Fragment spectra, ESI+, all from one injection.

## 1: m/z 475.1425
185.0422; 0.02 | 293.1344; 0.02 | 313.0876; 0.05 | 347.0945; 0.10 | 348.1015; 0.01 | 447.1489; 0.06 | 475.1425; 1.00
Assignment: Ion C18H28NaO13+, likely [M+Na]+ of C18H28O13; structure open. (p = 0.95). Elutes at 38 s.
Peaks: m/z 185.0422 C6H10NaO5+; m/z 347.0945 C12H20NaO10+; m/z 475.1425 C18H28NaO13+ (precursor)
Possible structures for C18H28O13 [M+Na]+ (probability): CC1=C(OC2OC(CO)C(OC3OC(CO)C(O)C(O)C3O)C(O)C2O)C(=O)C(C)O1 20%; CC1=C(OC2OC(COC3OC(CO)C(O)C(O)C3O)C(O)C(O)C2O)C(=O)C(C)O1 (in silico) 5%; other 75%

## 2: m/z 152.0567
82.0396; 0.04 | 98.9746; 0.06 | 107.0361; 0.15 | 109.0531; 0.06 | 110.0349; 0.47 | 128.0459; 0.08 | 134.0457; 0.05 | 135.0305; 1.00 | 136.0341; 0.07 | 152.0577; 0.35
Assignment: [M+H]+, C5H5N5O, c12[nH]cnc1c(O)nc(=N)[nH]2, guanine [level 2]. Elutes at 23 s.
Peaks: m/z 110.0349 C4H4N3O+ (CH2N2 lost); m/z 134.0457 C5H4N5+ (H2O lost); m/z 135.0305 C5H3N4O+ (NH3 lost); m/z 152.0577 C5H6N5O+ (precursor)

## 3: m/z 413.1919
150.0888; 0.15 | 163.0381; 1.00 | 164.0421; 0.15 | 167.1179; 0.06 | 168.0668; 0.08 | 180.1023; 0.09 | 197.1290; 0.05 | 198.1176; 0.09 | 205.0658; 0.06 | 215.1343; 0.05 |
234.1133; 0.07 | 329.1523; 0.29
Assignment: Ion C19H29N2O8+, likely [M+H]+ of C19H28N2O8; structure open. (p = 0.95). Elutes at 48 s.
Peaks: m/z 163.0381 C9H7O3+; m/z 167.1179 C9H15N2O+; m/z 180.1023 C10H14NO2+; m/z 197.1290 C10H17N2O2+
Possible structures for C19H28N2O8 [M+H]+ (probability): O=C(C=Cc1ccc(O)c(O)c1)NCCCCNCC(=O)C(O)C(O)C(O)CO (in silico) 18%; other 82%

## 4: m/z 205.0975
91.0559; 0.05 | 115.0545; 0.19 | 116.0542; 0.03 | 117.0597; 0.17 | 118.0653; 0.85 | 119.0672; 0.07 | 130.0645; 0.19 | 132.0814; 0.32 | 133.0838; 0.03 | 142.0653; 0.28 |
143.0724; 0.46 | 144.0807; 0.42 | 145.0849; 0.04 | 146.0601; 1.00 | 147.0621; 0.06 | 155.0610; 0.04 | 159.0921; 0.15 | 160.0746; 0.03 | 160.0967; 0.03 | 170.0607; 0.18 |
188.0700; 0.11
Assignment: C11H12N2O2, seen as [M+H]+. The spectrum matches Tryptophan, NC(Cc1c[nH]c2ccccc12)C(=O)O (MSI level 2). Elutes at 56 s.
Peaks: m/z 115.0545 C9H7+ (C2H6N2O2 lost); m/z 118.0653 C8H8N+ (C3H5NO2 lost); m/z 130.0645 C9H8N+ indolylmethyl (quinolinium); m/z 132.0814 C9H10N+ (C2H3NO2 lost); m/z 142.0653 C10H8N+ (CH5NO2 lost); m/z 143.0724 C10H9N+•; m/z 144.0807 C10H10N+ (CH3NO2 lost); m/z 146.0601 C9H8NO+ (C2H5NO lost); m/z 159.0921 C10H11N2+ tryptophan immonium; m/z 170.0607 C11H8NO+ (H2O + NH3 lost); m/z 188.0700 C11H10NO2+ (NH3 lost)

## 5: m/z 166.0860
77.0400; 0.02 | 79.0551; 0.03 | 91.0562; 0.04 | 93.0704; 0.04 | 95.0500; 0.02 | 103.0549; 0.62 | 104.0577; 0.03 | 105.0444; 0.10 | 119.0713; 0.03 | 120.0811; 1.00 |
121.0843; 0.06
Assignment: Neutral formula C9H11NO2 ([M+H]+); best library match Phenylalanine, SMILES NC(Cc1ccccc1)C(=O)O. Elutes at 30 s.
Peaks: m/z 79.0551 C6H7+ (C3H5NO2 lost); m/z 93.0704 C7H9+ (C2H3NO2 lost); m/z 95.0500 C6H7O+ (C3H5NO lost); m/z 103.0549 C8H7+ (CH5NO2 lost); m/z 120.0811 C8H10N+ phenylalanine immonium

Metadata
Source given for the study: food metagenome
Acquired on: maXis
Preparation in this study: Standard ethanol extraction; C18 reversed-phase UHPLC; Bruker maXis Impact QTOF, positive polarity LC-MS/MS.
Sample metadata: extract: ethanol; material: small red cherry tomato; method: C18 RP-UHPLC, positive mode, maXis Impact
Data set: GFOP - Food - Plate20 fruit/veg
Repository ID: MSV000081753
